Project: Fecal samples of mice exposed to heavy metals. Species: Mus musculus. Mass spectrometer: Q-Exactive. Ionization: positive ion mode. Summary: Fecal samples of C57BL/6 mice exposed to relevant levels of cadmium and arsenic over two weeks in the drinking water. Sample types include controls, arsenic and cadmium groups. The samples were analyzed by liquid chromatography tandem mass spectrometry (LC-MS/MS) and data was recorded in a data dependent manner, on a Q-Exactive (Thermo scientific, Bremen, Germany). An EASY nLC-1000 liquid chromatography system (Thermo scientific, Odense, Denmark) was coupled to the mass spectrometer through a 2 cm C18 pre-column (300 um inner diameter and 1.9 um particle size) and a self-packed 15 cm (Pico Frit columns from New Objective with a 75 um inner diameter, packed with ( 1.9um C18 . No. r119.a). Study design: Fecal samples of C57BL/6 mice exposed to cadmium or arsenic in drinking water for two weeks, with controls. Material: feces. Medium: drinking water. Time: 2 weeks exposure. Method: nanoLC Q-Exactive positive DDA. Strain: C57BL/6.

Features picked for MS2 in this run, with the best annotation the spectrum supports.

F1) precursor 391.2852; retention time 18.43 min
strong (>30%): 355.263 [C24H35O2+ (loss of 2 H2O)] 159.117 [C12H15+] 149.024 [C8H5O3+]
medium (5-30%): 373.274 [C24H37O3+ (loss of H2O)] 337.255 [C24H33O+ (loss of 3 H2O)] 309.257 273.186 [C18H25O2+] 213.164 [C16H21+] 209.134 [C16H17+] 199.149 [C15H19+] 193.123 [C12H17O2+] 175.148 173.133 [C13H17+] 161.133 [C12H17+] 147.117 [C11H15+] 145.101 [C11H13+] 135.117 [C10H15+] 133.102 [C10H13+] 109.102 [C8H13+] 107.086 [C8H11+] 95.086 [C7H11+] 81.071 [C6H9+]
ID: Ion C24H39O4+, likely [M+H]+ of C24H38O4; structure open. Class: Steroids and steroid derivatives. Confidence 0.77.
Ranked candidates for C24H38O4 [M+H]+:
  CC(CCC(=O)O)C1CCC2C3CC(=O)C4CC(O)CCC4(C)C3CCC12C, p=0.09
  3beta,7beta-Dihydroxychol-5-en-24-oic Acid, CC(CCC(=O)O)C1CCC2C3C(O)C=C4CC(O)CCC4(C)C3CCC12C, p=0.05
  other, p=0.86

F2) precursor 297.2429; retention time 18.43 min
strong (>30%): 139.076 [C8H11O2+] 123.117 [C9H15+] 109.102 [C8H13+] 97.102 [C7H13+] 95.086 [C7H11+] 95.050 [C6H7O+] 83.086 [C6H11+] 81.071 [C6H9+] 81.034 [C5H5O+] 71.086 [C5H11+] 67.055 [C5H7+] 57.071 [C4H9+]
medium (5-30%): 283.031 237.223 [C16H29O+ (loss of C2H4O2)] 125.060 [C7H9O2+] 121.102 [C9H13+] 107.086 [C8H11+] 97.065 [C6H9O+] 93.071 [C7H9+] 85.102 [C6H13+] 83.050 [C5H7O+] 69.071 [C5H9+]
ID: Composition C18H33O3+; not identified further. Confidence 1.00.

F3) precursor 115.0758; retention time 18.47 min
strong (>30%): 97.065 [C6H9O+ (loss of H2O)] 69.071 [C5H9+ (loss of CH2O2)]
medium (5-30%): 115.076 [C6H11O2+ (precursor)] 93.037 75.027 73.065 [C4H9O+ (loss of C2H2O)] 55.055 [C4H7+ (loss of C2H4O2)]
weak (<5%): 70.066
ID: Ion C6H11O2+, likely [M+H]+ of C6H10O2; structure open. Confidence 0.98.
Ranked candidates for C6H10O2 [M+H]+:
  hex-4-enoic acid, CC=CCCC(=O)O, p=0.07
  4-methyl-4-pentenoic acid, C=C(C)CCC(=O)O, p=0.05
  Hexane-2,5-dione, CC(=O)CCC(C)=O, p=0.05
  other, p=0.83

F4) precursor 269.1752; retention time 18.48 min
strong (>30%): 123.117 [C9H15+] 111.117 [C8H15+] 109.102 [C8H13+] 97.102 [C7H13+] 95.086 [C7H11+] 83.086 [C6H11+] 81.071 [C6H9+] 71.086 [C5H11+] 69.071 [C5H9+] 57.071 [C4H9+] 55.055 [C4H7+]
medium (5-30%): 269.174 [C15H25O4+ (precursor)] 233.227 233.154 [C15H21O2+ (loss of 2 H2O)] 191.179 [C14H23+ (loss of CH2O4)] 163.149 [C12H19+] 149.133 [C11H17+] 135.117 [C10H15+] 121.101 [C9H13+] 107.086 [C8H11+] 93.071 [C7H9+] 85.102 [C6H13+]
ID: Composition C15H25O4+; not identified further. Confidence 0.99.

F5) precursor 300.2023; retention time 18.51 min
strong (>30%): 133.086 [C6H13O3+] 89.060 [C4H9O2+]
medium (5-30%): 283.263 283.177 [C12H27O7+ (loss of NH3)] 177.112 109.102 [C8H13+] 95.086 [C7H11+] 81.071 [C6H9+]
weak (<5%): 83.086 [C6H11+]
ID: C12H26O7, seen as [M+NH4]+; assigned to Hexaethylene glycol, OCCOCCOCCOCCOCCOCCO. Class: Organooxygen compounds. Confidence 0.90.
Ranked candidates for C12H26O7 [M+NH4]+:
  Hexaethylene glycol, OCCOCCOCCOCCOCCOCCO, p=0.90
  other, p=0.10

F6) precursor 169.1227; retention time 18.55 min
strong (>30%): 123.117 [C9H15+ (loss of CH2O2)] 123.081 [C8H11O+ (loss of C2H6O)] 111.044 [C6H7O2+ (loss of C4H10)] 109.065 [C7H9O+ (loss of C3H8O)] 107.086 [C8H11+ (loss of C2H6O2)] 81.071 [C6H9+ (loss of C4H8O2)]
medium (5-30%): 169.122 [C10H17O2+ (precursor)] 151.112 [C10H15O+ (loss of H2O)] 151.076 133.102 [C10H13+ (loss of 2 H2O)] 127.076 [C7H11O2+ (loss of C3H6)] 109.102 [C8H13+ (loss of C2H4O2)] 95.086 [C7H11+ (loss of C3H6O2)] 93.070 [C7H9+ (loss of C3H8O2)] 79.055 [C6H7+ (loss of C4H10O2)] 71.050 [C4H7O+ (loss of C6H10O)] 69.071 [C5H9+] 57.034 [C3H5O+]
ID: Composition C10H17O2+; not identified further. Confidence 1.00.

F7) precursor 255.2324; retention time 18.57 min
strong (>30%): 255.233 [C16H31O2+ (precursor)] 135.117 [C10H15+] 121.101 [C9H13+] 111.117 [C8H15+] 109.102 [C8H13+] 107.086 [C8H11+] 97.102 [C7H13+] 97.065 [C6H9O+] 95.086 [C7H11+] 93.071 [C7H9+] 85.102 [C6H13+] 83.086 [C6H11+] 81.071 [C6H9+] 71.086 [C5H11+] 69.071 [C5H9+] 67.055 [C5H7+] 57.071 [C4H9+] 55.055 [C4H7+]
medium (5-30%): 237.221 195.139 149.133 79.055 [C6H7+]
ID: Composition C16H31O2+; not identified further. Class: Fatty Acyls. Confidence 1.00.

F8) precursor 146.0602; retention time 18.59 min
strong (>30%): 146.060 [C9H8NO+ (precursor)] 118.066 [C8H8N+ (loss of CO)]
medium (5-30%): 123.965 91.055 [C7H7+ (loss of C2HNO)]
ID: Composition C9H8NO+; not identified further. Confidence 1.00.

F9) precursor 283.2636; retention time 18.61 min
strong (>30%): 283.264 [C18H35O2+ (precursor)] 135.117 [C10H15+] 121.102 [C9H13+] 109.102 [C8H13+] 97.102 [C7H13+] 95.086 [C7H11+] 89.060 83.086 [C6H11+] 81.071 [C6H9+] 71.086 [C5H11+] 69.071 [C5H9+] 67.055 [C5H7+] 57.071 [C4H9+]
medium (5-30%): 123.117 [C9H15+] 111.117 [C8H15+] 107.086 [C8H11+] 101.060 [C5H9O2+] 97.065 [C6H9O+] 93.070 [C7H9+] 85.102 [C6H13+] 71.050 [C4H7O+] 55.055 [C4H7+]
ID: Ion C18H35O2+, likely [M+H]+ of C18H34O2; structure open. Confidence 0.82.

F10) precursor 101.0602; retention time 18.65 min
strong (>30%): 83.050 [C5H7O+ (loss of H2O)] 55.055 [C4H7+ (loss of CH2O2)]
medium (5-30%): 101.060 [C5H9O2+ (precursor)] 59.061 59.050 [C3H7O+ (loss of C2H2O)]
weak (<5%): 60.045
ID: Composition C5H9O2+; not identified further. Class: Lactones. Confidence 1.00.

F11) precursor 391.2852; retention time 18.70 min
strong (>30%): 355.264 [C24H35O2+ (loss of 2 H2O)] 273.185 [C18H25O2+] 159.117 [C12H15+] 149.024 [C8H5O3+]
medium (5-30%): 373.274 [C24H37O3+ (loss of H2O)] 337.254 [C24H33O+ (loss of 3 H2O)] 291.196 [C18H27O3+] 213.164 [C16H21+] 193.123 [C12H17O2+] 173.133 [C13H17+] 161.133 [C12H17+] 151.112 [C10H15O+] 147.117 [C11H15+] 145.101 [C11H13+] 135.117 [C10H15+] 133.101 [C10H13+] 121.101 [C9H13+] 109.102 [C8H13+] 107.086 [C8H11+] 95.086 [C7H11+] 93.071 [C7H9+] 81.071 [C6H9+]
ID: Composition C24H39O4+; not identified further. Class: Steroids and steroid derivatives. Confidence 1.00.

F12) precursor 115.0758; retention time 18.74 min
strong (>30%): 97.065 [C6H9O+ (loss of H2O)] 69.071 [C5H9+ (loss of CH2O2)]
medium (5-30%): 115.076 [C6H11O2+ (precursor)] 93.037 75.027 73.066 [C4H9O+ (loss of C2H2O)] 70.066 55.055 [C4H7+ (loss of C2H4O2)]
ID: Composition C6H11O2+; not identified further. Confidence 1.00.

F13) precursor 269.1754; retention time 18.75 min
strong (>30%): 111.117 [C8H15+] 97.102 [C7H13+] 95.086 [C7H11+] 83.086 [C6H11+] 71.086 [C5H11+] 69.071 [C5H9+] 57.071 [C4H9+] 55.055 [C4H7+]
medium (5-30%): 269.177 [C15H25O4+ (precursor)] 233.154 [C15H21O2+ (loss of 2 H2O)] 191.144 [C13H19O+ (loss of C2H6O3)] 151.149 [C11H19+] 135.118 [C10H15+] 123.117 [C9H15+] 121.101 [C9H13+] 111.081 [C7H11O+] 109.102 [C8H13+] 98.985 93.071 [C7H9+] 85.102 [C6H13+] 83.049 [C5H7O+] 81.071 [C6H9+]
ID: Composition C15H25O4+; not identified further. Confidence 0.99.

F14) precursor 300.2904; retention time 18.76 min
strong (>30%): 283.264 [C18H35O2+ (loss of NH3)] 133.086 89.060
medium (5-30%): 283.175 247.243 [C18H31+ (loss of 2 H2O + NH3)] 177.113 135.117 [C10H15+] 109.101 [C8H13+] 95.086 [C7H11+] 83.086 [C6H11+] 81.071 [C6H9+] 69.071 [C5H9+]
weak (<5%): 171.060 123.117 [C9H15+] 85.102 [C6H13+] 60.045 [C2H6NO+]
ID: Composition C18H38NO2+; not identified further. Confidence 1.00.

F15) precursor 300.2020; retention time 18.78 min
strong (>30%): 283.264 133.086 [C6H13O3+] 89.060 [C4H9O2+]
medium (5-30%): 283.176 [C12H27O7+ (loss of NH3)] 177.113 135.117 [C10H15+] 109.102 [C8H13+] 97.102 [C7H13+] 95.086 [C7H11+] 81.070 [C6H9+]
weak (<5%): 69.071 [C5H9+]
ID: C12H26O7, seen as [M+NH4]+; assigned to Hexaethylene glycol, OCCOCCOCCOCCOCCOCCO. Class: Organooxygen compounds. Confidence 0.90.
Ranked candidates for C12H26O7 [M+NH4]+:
  Hexaethylene glycol, OCCOCCOCCOCCOCCOCCO, p=0.90
  other, p=0.10

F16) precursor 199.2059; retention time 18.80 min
strong (>30%): 111.118 [C8H15+ (loss of C5H12O)] 83.087 [C6H11+] 69.071 [C5H9+]
medium (5-30%): 180.828 142.100 135.082 123.081 97.102 [C7H13+] 93.071 81.071 [C6H9+] 79.914 71.050 [C4H7O+] 66.064 57.071 [C4H9+] 55.055 [C4H7+]
ID: Ion C13H27O+, likely [M+H]+ of C13H26O; structure open. Confidence 0.94.

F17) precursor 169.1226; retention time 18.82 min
strong (>30%): 123.081 [C8H11O+ (loss of C2H6O)] 109.065 [C7H9O+ (loss of C3H8O)] 107.086 [C8H11+ (loss of C2H6O2)] 81.071 [C6H9+ (loss of C4H8O2)]
medium (5-30%): 151.112 [C10H15O+ (loss of H2O)] 151.075 127.076 [C7H11O2+ (loss of C3H6)] 123.117 [C9H15+ (loss of CH2O2)] 111.045 [C6H7O2+ (loss of C4H10)] 109.102 [C8H13+ (loss of C2H4O2)] 98.069 95.086 [C7H11+ (loss of C3H6O2)] 93.071 [C7H9+ (loss of C3H8O2)] 69.071 [C5H9+] 57.071 [C4H9+]
ID: Composition C10H17O2+; not identified further. Confidence 1.00.

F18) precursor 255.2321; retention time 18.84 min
strong (>30%): 255.232 [C16H31O2+ (precursor)] 237.222 [C16H29O+ (loss of H2O)] 121.102 [C9H13+] 107.086 [C8H11+] 97.102 [C7H13+] 97.065 [C6H9O+] 95.086 [C7H11+] 93.070 [C7H9+] 85.102 [C6H13+] 83.086 [C6H11+] 81.071 [C6H9+] 71.086 [C5H11+] 69.071 [C5H9+] 67.055 [C5H7+] 57.071 [C4H9+]
medium (5-30%): 159.117 149.133 137.096 [C9H13O+] 135.117 [C10H15+] 123.117 [C9H15+] 109.102 [C8H13+] 55.055 [C4H7+]
ID: Composition C16H31O2+; not identified further. Confidence 1.00.

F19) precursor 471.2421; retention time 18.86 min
strong (>30%): 407.226 [C23H35O4S+ (loss of CH2O2 + H2O)] 309.259 [C23H33+] 215.180 [C16H23+]
medium (5-30%): 355.266 349.813 337.253 327.270 [C23H35O+] 213.164 [C16H21+] 201.163 199.148 [C15H19+] 161.133 [C12H17+] 149.133 [C11H17+] 147.117 [C11H15+] 145.101 [C11H13+] 121.102 [C9H13+] 109.102 [C8H13+] 107.086 [C8H11+] 98.985 95.086 [C7H11+] 86.097 86.062 81.071 [C6H9+]
ID: Composition C24H39O7S+; not identified further. Class: Steroids and steroid derivatives. Confidence 0.92.
Ranked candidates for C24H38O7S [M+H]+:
  CC(CCC(=O)O)C1CCC2C3CCC4CC(OS(=O)(=O)O)CCC4(C)C3CC(=O)C12C (in silico), p=0.13
  other, p=0.87

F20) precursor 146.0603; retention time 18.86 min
strong (>30%): 146.060 [C9H8NO+ (precursor)] 123.965 118.065 [C8H8N+ (loss of CO)]
weak (<5%): 95.016 84.001
ID: Composition C9H8NO+; not identified further. Confidence 1.00.

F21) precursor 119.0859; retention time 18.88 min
strong (>30%): 119.086 [C9H11+ (precursor)] 91.055 [C7H7+ (loss of C2H4)]
medium (5-30%): 88.960 76.892 60.045
ID: Composition C9H11+; not identified further. Confidence 1.00.

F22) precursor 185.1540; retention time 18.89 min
strong (>30%): 185.157 [C11H21O2+ (precursor)] 167.108 166.857 149.097 121.102 [C9H13+ (loss of C2H8O2)] 107.086 [C8H11+ (loss of C3H10O2)] 97.102 [C7H13+ (loss of C4H8O2)] 91.045 69.071 [C5H9+]
ID: Ion C11H21O2+, likely [M+H]+ of C11H20O2; structure open. Confidence 0.96.
Ranked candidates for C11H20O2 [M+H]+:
  CCCCCCC1(C)CCC(=O)O1, p=0.44
  3-Heptenyl 2-methylpropanoate, CCCC=CCCOC(=O)C(C)C, p=0.11
  2-Methyl-1,7-dioxaspiro[5.6]dodecane, CC1CCCC2(CCCCCO2)O1, p=0.09
  Rhodinyl formate, C=C(C)CCCC(C)CCOC=O, p=0.05
  other, p=0.31

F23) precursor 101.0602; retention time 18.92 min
strong (>30%): 101.060 [C5H9O2+ (precursor)] 83.050 [C5H7O+ (loss of H2O)] 59.050 [C3H7O+ (loss of C2H2O)] 55.055 [C4H7+ (loss of CH2O2)]
medium (5-30%): 60.045
weak (<5%): 59.061
ID: Ion C5H9O2+, likely [M+H]+ of C5H8O2; structure open. Class: Lactones. Confidence 1.00.
Ranked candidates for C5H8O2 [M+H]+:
  Gamma-Valerolactone, CC1CCC(=O)O1, p=0.27
  4-ethyloxetan-2-one, CCC1CC(=O)O1, p=0.04
  5-valerolactone, O=C1CCCCO1, p=0.04
  pent-2-enoic acid, CCC=CC(=O)O, p=0.04
  other, p=0.61

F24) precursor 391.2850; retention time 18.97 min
strong (>30%): 355.263 [C24H35O2+ (loss of 2 H2O)] 273.186 [C18H25O2+] 149.024 [C8H5O3+]
medium (5-30%): 337.255 [C24H33O+ (loss of 3 H2O)] 319.244 [C24H31+ (loss of H8O4)] 309.258 [C23H33+ (loss of CH6O4)] 291.197 [C18H27O3+] 247.170 [C16H23O2+] 227.180 [C17H23+] 213.165 [C16H21+] 199.149 [C15H19+] 173.133 [C13H17+] 161.133 [C12H17+] 159.117 [C12H15+] 147.117 [C11H15+] 133.101 [C10H13+] 131.086 [C10H11+] 121.102 [C9H13+] 109.102 [C8H13+] 107.086 [C8H11+] 105.071 [C8H9+] 81.071 [C6H9+]
ID: Composition C24H39O4+; not identified further. Class: Steroids and steroid derivatives. Confidence 1.00.

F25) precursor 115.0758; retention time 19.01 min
strong (>30%): 97.065 [C6H9O+ (loss of H2O)] 69.071 [C5H9+ (loss of CH2O2)]
medium (5-30%): 115.076 [C6H11O2+ (precursor)] 93.037 75.027 57.034 [C3H5O+ (loss of C3H6O)] 55.055 [C4H7+ (loss of C2H4O2)]
weak (<5%): 59.050 [C3H7O+ (loss of C3H4O)]
ID: Ion C6H11O2+, likely [M+H]+ of C6H10O2; structure open. Confidence 0.97.
Ranked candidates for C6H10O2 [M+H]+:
  hex-4-enoic acid, CC=CCCC(=O)O, p=0.07
  4-methyl-4-pentenoic acid, C=C(C)CCC(=O)O, p=0.05
  Hexane-2,5-dione, CC(=O)CCC(C)=O, p=0.05
  other, p=0.83
